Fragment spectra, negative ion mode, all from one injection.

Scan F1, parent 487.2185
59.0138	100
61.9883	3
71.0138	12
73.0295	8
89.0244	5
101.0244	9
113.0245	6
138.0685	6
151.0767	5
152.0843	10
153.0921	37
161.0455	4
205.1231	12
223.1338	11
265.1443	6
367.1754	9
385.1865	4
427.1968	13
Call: Ion formula C23H35O11-; adduct and structure open. Confidence 0.98. CE 27.5.
Assigned peaks: 385.1865 = C19H29O8-; 223.1338 = C13H19O3-; 205.1231 = C13H17O2-; 153.0921 = C9H13O2-; 151.0767 = C9H11O2-; 113.0245 = C5H5O3-; 101.0244 = C4H5O3-; 89.0244 = C3H5O3-; 73.0295 = C3H5O2-; 71.0138 = C3H3O2-; 59.0138 = C2H3O2-

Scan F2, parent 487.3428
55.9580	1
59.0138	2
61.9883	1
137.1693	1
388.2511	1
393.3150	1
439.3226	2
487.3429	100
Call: Ion formula C30H47O5-; adduct and structure open. Confidence 0.99. CE 27.5.
Assigned peaks: 487.3429 = C30H47O5- (precursor); 439.3226 = C29H43O3- loss of CH4O2; 59.0138 = C2H3O2-

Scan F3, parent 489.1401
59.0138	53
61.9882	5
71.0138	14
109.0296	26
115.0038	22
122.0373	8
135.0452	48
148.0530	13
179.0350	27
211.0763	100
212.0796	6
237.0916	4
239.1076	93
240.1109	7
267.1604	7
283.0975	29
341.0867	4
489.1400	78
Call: Ion C24H25O11-, likely [M-H]- of C24H26O11; structure open. Confidence 0.99. CE 27.5.
Assigned peaks: 489.1400 = C24H25O11- (precursor); 283.0975 = C17H15O4-; 239.1076 = C16H15O2-; 211.0763 = C14H11O2-; 179.0350 = C9H7O4-; 148.0530 = C9H8O2-•; 135.0452 = C8H7O2-; 115.0038 = C4H3O4-; 109.0296 = C6H5O2-; 71.0138 = C3H3O2-; 59.0138 = C2H3O2-

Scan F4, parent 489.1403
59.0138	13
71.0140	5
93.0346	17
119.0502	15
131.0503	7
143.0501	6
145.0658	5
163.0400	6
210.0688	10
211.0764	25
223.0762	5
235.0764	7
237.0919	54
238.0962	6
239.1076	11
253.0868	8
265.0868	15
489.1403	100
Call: Ion C24H25O11-, likely [M-H]- of C24H26O11; structure open. Confidence 0.99. CE 27.5.
Assigned peaks: 489.1403 = C24H25O11- (precursor); 265.0868 = C17H13O3-; 239.1076 = C16H15O2-; 237.0919 = C16H13O2-; 235.0764 = C16H11O2-; 223.0762 = C15H11O2-; 211.0764 = C14H11O2-; 210.0688 = C14H10O2-•; 163.0400 = C9H7O3-; 145.0658 = C10H9O-; 143.0501 = C10H7O-; 131.0503 = C9H7O-; 119.0502 = C8H7O-; 93.0346 = C6H5O-; 71.0140 = C3H3O2-; 59.0138 = C2H3O2-

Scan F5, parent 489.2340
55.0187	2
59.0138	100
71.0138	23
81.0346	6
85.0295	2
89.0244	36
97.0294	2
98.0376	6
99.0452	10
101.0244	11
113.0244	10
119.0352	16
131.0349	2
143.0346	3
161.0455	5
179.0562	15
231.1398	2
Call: Ion formula C23H37O11-; adduct and structure open. Confidence 0.92. CE 27.5.
Assigned peaks: 179.0562 = C6H11O6-; 161.0455 = C6H9O5-; 119.0352 = C4H7O4-; 113.0244 = C5H5O3-; 101.0244 = C4H5O3-; 99.0452 = C5H7O2-; 89.0244 = C3H5O3-; 81.0346 = C5H5O-; 71.0138 = C3H3O2-; 59.0138 = C2H3O2-

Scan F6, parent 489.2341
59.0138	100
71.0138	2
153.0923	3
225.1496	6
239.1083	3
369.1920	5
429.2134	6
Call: Ion formula C23H37O11-; adduct and structure open. Confidence 0.92. CE 27.5.
Assigned peaks: 429.2134 = C21H33O9- loss of C2H4O2; 369.1920 = C19H29O7-; 225.1496 = C13H21O3-; 59.0138 = C2H3O2-

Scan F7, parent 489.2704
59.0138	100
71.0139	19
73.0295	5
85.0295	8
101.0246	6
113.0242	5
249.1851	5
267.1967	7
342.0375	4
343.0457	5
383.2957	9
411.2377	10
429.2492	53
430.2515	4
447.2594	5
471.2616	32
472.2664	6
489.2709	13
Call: Ion formula C24H41O10-; adduct and structure open. Confidence 1.00. CE 27.5.
Assigned peaks: 489.2709 = C24H41O10- (precursor); 471.2616 = C24H39O9- loss of H2O; 429.2492 = C22H37O8- loss of C2H4O2; 267.1967 = C16H27O3-; 113.0242 = C5H5O3-; 101.0246 = C4H5O3-; 85.0295 = C4H5O2-; 73.0295 = C3H5O2-; 71.0139 = C3H3O2-; 59.0138 = C2H3O2-

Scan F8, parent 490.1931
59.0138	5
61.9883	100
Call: Precursor ion composition C21H32NO12-; no structure assigned. CE 27.5.
Assigned peaks: 59.0138 = C2H3O2-

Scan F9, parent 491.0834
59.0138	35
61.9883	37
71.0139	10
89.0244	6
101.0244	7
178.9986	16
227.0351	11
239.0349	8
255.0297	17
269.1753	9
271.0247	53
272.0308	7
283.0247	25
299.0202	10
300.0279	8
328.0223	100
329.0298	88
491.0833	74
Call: Ion formula C22H19O13-; adduct and structure open. Likely class: Flavonoids. Confidence 1.00. CE 27.5.
Assigned peaks: 491.0833 = C22H19O13- (precursor); 227.0351 = C13H7O4-; 101.0244 = C4H5O3-; 89.0244 = C3H5O3-; 71.0139 = C3H3O2-; 59.0138 = C2H3O2-

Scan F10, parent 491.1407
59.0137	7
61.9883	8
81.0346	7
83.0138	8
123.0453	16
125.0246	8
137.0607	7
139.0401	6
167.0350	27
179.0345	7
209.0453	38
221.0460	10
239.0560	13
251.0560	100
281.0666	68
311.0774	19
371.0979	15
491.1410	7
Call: Ion C20H27O14-, likely [M-H]- of C20H28O14; structure open. Likely class: Organooxygen compounds. Confidence 0.99. CE 27.5.
Chance of each structure for C20H28O14 [M-H]-: 0.49 CC(=O)c1c(O)c(C2OC(CO)C(O)C(O)C2O)c(O)c(C2OC(CO)C(O)C(O)C2O)c1O; 0.51 something else
Assigned peaks: 491.1410 = C20H27O14- (precursor); 311.0774 = C14H15O8-; 281.0666 = C13H13O7-; 251.0560 = C12H11O6-; 239.0560 = C11H11O6-; 221.0460 = C11H9O5-; 209.0453 = C10H9O5-; 179.0345 = C9H7O4-; 167.0350 = C8H7O4-; 139.0401 = C7H7O3-; 137.0607 = C8H9O2-; 125.0246 = C6H5O3-; 123.0453 = C7H7O2-; 83.0138 = C4H3O2-; 81.0346 = C5H5O-; 59.0137 = C2H3O2-

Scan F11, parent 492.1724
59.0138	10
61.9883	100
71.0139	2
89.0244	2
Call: Level 4: C20H30NO13-. CE 27.5.
Assigned peaks: 59.0138 = C2H3O2-

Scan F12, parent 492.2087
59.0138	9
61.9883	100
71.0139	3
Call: The ion is best explained as C21H34NO12-. CE 27.5.
Assigned peaks: 59.0138 = C2H3O2-

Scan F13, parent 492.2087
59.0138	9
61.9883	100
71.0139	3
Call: Precursor ion composition C21H34NO12-; no structure assigned. CE 27.5.
Assigned peaks: 59.0138 = C2H3O2-

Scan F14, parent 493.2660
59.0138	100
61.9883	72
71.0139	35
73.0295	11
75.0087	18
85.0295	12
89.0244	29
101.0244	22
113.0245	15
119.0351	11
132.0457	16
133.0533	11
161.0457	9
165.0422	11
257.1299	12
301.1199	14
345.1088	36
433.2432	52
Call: Ion formula C23H41O11-; adduct and structure open. Confidence 0.97. CE 27.5.
Assigned peaks: 161.0457 = C6H9O5-; 119.0351 = C4H7O4-; 113.0245 = C5H5O3-; 101.0244 = C4H5O3-; 89.0244 = C3H5O3-; 85.0295 = C4H5O2-; 75.0087 = C2H3O3-; 73.0295 = C3H5O2-; 71.0139 = C3H3O2-; 59.0138 = C2H3O2-

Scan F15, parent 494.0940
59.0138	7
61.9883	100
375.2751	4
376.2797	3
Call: Formula only (level 4): ion C21H20NO13-; adduct uncertain. CE 27.5.
Assigned peaks: 59.0138 = C2H3O2-

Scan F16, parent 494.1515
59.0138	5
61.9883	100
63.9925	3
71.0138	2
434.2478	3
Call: Formula only (level 4): ion C19H28NO14-; adduct uncertain. CE 27.5.
Assigned peaks: 59.0138 = C2H3O2-

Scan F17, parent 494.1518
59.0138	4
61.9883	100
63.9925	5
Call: The ion is best explained as C19H28NO14-. CE 27.5.

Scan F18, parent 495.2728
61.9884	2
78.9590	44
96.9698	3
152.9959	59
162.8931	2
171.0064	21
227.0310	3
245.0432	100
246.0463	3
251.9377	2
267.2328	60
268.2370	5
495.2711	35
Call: Fragments are those of a lysophosphatidylglycerol. Mass fits LPG 17:1, C23H45O9P, as [M-H]-. The chain is known only by its carbons and double bonds. CE 27.5.
Assigned peaks: 495.2711 = C23H44O9P- (precursor); 267.2328 = C17H31O2-; 245.0432 = C6H14O8P-; 171.0064 = C3H8O6P-; 152.9959 = C3H6O5P-; 78.9590 = O3P-

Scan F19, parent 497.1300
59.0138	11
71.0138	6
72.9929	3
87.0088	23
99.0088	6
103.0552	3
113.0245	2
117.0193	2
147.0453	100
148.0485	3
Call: Tentative composition C22H25O13-. Confidence 0.65. CE 27.5.
Assigned peaks: 147.0453 = C9H7O2-; 99.0088 = C4H3O3-; 87.0088 = C3H3O3-; 71.0138 = C3H3O2-; 59.0138 = C2H3O2-

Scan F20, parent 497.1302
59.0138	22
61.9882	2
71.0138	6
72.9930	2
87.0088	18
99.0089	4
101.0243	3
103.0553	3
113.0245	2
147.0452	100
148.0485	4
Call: Tentative composition C22H25O13-. Confidence 0.65. CE 27.5.
Assigned peaks: 147.0452 = C9H7O2-; 87.0088 = C3H3O3-; 71.0138 = C3H3O2-; 59.0138 = C2H3O2-

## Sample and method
Source given for the study: Euonymus alatus
Mass spectrometer: Q Exactive
Data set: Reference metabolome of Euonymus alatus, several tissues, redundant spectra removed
